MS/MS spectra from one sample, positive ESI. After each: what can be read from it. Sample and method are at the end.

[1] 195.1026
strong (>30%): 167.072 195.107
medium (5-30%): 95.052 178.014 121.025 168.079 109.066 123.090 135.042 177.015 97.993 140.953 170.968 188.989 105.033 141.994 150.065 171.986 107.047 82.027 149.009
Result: C11H15O3+; most likely C11H14O3 as [M+H]+. No structure assigned. It comes off at 5.1 min.
Possible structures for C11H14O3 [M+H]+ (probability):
0.22 Butyl paraben, CCCCOC(=O)c1ccc(O)cc1
0.78 something else
Annotated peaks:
105.033 = C7H5O+ (loss of C4H10O2)
167.072 = C9H11O3+ (loss of C2H4)

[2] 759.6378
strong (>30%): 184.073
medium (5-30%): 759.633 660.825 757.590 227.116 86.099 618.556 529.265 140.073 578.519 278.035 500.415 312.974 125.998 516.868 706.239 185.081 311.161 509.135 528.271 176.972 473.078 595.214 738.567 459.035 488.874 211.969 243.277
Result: Level 3: SM 38:1;O2 | C43H87N2O6P | [M+H]+. It comes off at 6.4 min.
Annotated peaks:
184.073 = C5H15NO4P+
227.116 = C7H20N2O4P+
618.556 = C36H77NO4P+
759.633 = C43H88N2O6P+ precursor

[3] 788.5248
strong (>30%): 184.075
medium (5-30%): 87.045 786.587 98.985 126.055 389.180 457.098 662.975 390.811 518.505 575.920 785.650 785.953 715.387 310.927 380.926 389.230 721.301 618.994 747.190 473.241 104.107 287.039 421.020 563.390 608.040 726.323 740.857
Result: Tentative composition C45H75NO8P+. Likely class: Glycerophospholipids. It comes off at 6.6 min.
Annotated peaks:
87.045 = C4H7O2+
98.985 = H4O4P+
104.107 = C5H14NO+
126.055 = C6H8NO2+
184.075 = C12H10NO+

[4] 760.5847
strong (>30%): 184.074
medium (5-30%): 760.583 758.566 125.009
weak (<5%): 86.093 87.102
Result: Lipid: PC 34:1 (C42H82NO8P, [M+H]+). Sum composition; the individual chains are not resolved. It comes off at 6.8 min.
Annotated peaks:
184.074 = C5H15NO4P+
760.583 = C42H83NO8P+ precursor

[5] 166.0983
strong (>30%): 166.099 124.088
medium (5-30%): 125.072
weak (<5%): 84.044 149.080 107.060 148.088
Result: C8H12N3O+; most likely C8H11N3O as [M+H]+. No structure assigned. Likely class: Organonitrogen compounds. It comes off at 9.0 min.
Possible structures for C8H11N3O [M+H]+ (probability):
0.05 N-(4,6-dimethylpyrimidin-2-yl)acetamide, CC(=O)Nc1nc(C)cc(C)n1
0.05 N-(2,5-dimethylpyrimidin-4-yl)acetamide, CC(=O)Nc1nc(C)ncc1C (in silico)
0.90 something else
Annotated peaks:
84.044 = C4H6NO+ (loss of C4H6N2)
107.060 = C6H7N2+ (loss of C2H5NO)
124.088 = C6H10N3+ (loss of C2H2O)
125.072 = C6H9N2O+ (loss of C2H3N)
148.088 = C8H10N3+ (loss of H2O)
166.099 = C8H12N3O+ precursor

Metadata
MS platform: impact
Run details: run type: blank; method: C18 reverse phase, ESI positive, Maxis Impact HD
Title: Malawi Legume Study
Tags: Stool, metabolomics
